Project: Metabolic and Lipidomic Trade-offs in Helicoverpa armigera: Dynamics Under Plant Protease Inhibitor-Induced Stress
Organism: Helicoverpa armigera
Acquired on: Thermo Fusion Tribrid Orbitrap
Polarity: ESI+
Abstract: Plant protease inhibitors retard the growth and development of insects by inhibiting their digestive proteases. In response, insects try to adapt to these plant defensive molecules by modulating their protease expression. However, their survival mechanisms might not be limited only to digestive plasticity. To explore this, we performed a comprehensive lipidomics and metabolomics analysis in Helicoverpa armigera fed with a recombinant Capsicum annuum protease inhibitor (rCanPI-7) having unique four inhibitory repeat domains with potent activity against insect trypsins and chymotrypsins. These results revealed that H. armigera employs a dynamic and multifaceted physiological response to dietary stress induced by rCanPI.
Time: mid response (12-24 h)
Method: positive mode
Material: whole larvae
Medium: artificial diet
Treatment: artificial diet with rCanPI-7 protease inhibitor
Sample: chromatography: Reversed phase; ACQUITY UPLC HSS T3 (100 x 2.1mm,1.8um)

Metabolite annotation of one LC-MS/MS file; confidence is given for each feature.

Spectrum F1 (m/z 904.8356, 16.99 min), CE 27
  m=81.0695 h=7 <C6H9+>
  m=83.0851 h=5 <C6H11+>
  m=95.0849 h=12 <C7H11+>
  m=99.0932 h=3
  m=109.1007 h=7 <C8H13+>
  m=110.1040 h=5
  m=110.9479 h=4
  m=123.1161 h=6 <C9H15+>
  m=135.1161 h=4
  m=186.8134 h=4
  m=226.9500 h=4
  m=263.2353 h=4 <C18H31O+>
  m=265.2515 h=8 <C18H33O+>
  m=339.2874 h=5 <C21H39O3+>
  m=406.6545 h=4
  m=406.6837 h=7
  m=441.4432 h=4 <C32H57+>
  m=448.8802 h=4
  m=575.5043 h=4 <C37H67O4+>
  m=577.5150 h=5 <C37H69O4+>
  m=602.5179 h=11
  m=603.5300 h=62 <C39H71O4+>
  m=604.5355 h=15
  m=605.5452 h=100 <C39H73O4+>
  m=606.5499 h=5
  m=607.5607 h=12 <C39H75O4+>
  m=622.4839 h=8
  m=624.5011 h=11
  m=631.5633 h=7 <C41H75O4+>
Call: Likely formula C57H106O6 ([M+NH4]+, ion C57H110NO6+). Class: Glycerolipids.

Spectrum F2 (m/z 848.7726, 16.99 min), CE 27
  m=81.0694 h=6 <C6H9+>
  m=90.9761 h=5
  m=95.0850 h=11 <C7H11+>
  m=109.1004 h=10 <C8H13+>
  m=109.8698 h=4
  m=112.0528 h=5
  m=112.1241 h=4
  m=123.1159 h=5 <C9H15+>
  m=175.0943 h=4
  m=184.0721 h=13
  m=226.9499 h=6
  m=239.2351 h=7 <C16H31O+>
  m=263.2351 h=5 <C18H31O+>
  m=265.2496 h=5 <C18H33O+>
  m=300.0510 h=4
  m=313.2713 h=6 <C19H37O3+>
  m=325.1280 h=5
  m=407.3454 h=4 <C26H47O3+>
  m=407.3741 h=6
  m=483.8796 h=5
  m=549.4823 h=20 <C35H65O4+>
  m=551.4994 h=50 <C35H67O4+>
  m=575.4996 h=100 <C37H67O4+>
  m=577.5139 h=10 <C37H69O4+>
  m=603.5317 h=10 <C39H71O4+>
Call: Likely formula C53H98O6 ([M+NH4]+, ion C53H102NO6+). Class: Glycerolipids.

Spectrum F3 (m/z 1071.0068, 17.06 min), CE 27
  m=81.0693 h=14 <C6H9+>
  m=83.0850 h=9 <C6H11+>
  m=95.0848 h=20 <C7H11+>
  m=97.1005 h=6 <C7H13+>
  m=109.1005 h=14 <C8H13+>
  m=122.9357 h=5
  m=123.1162 h=6 <C9H15+>
  m=148.8346 h=9
  m=148.8452 h=11
  m=148.8546 h=7
  m=148.8654 h=6
  m=159.0890 h=6
  m=163.1474 h=6 <C12H19+>
  m=165.9144 h=5
  m=190.1454 h=6
  m=263.2359 h=8 <C18H31O+>
  m=265.2504 h=9 <C18H33O+>
  m=285.3091 h=6
  m=383.6950 h=5
  m=518.7751 h=6
  m=573.4824 h=8
  m=575.4362 h=6
  m=575.4969 h=11
  m=601.5156 h=100 <C39H69O4+>
  m=603.5362 h=6 <C39H71O4+>
  m=771.7173 h=86 <C51H95O4+>
  m=773.7337 h=88 <C51H97O4+>
  m=953.1364 h=6
Call: Likely formula C69H128O6 ([M+NH4]+, ion C69H132NO6+). Class: Glycerolipids.

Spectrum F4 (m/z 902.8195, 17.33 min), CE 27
  m=75.0466 h=3
  m=81.0693 h=5 <C6H9+>
  m=83.0850 h=3
  m=95.0850 h=9 <C7H11+>
  m=97.1005 h=6 <C7H13+>
  m=109.1005 h=7 <C8H13+>
  m=121.1005 h=3
  m=135.1160 h=4 <C10H15+>
  m=149.1317 h=3
  m=158.9629 h=4
  m=163.1470 h=3
  m=226.9498 h=4
  m=247.2408 h=4
  m=263.2353 h=3
  m=265.2509 h=12 <C18H33O+>
  m=339.2865 h=5 <C21H39O3+>
  m=406.7944 h=2
  m=453.2342 h=2
  m=520.2311 h=3
  m=572.9283 h=2
  m=600.5052 h=3
  m=601.5150 h=34 <C39H69O4+>
  m=602.5161 h=11
  m=603.5301 h=100 <C39H71O4+>
  m=604.5339 h=7
  m=605.5456 h=27 <C39H73O4+>
  m=622.4855 h=4
  m=710.4446 h=2
Call: Likely formula C57H104O6 ([M+NH4]+, ion C57H108NO6+). Class: Glycerolipids.
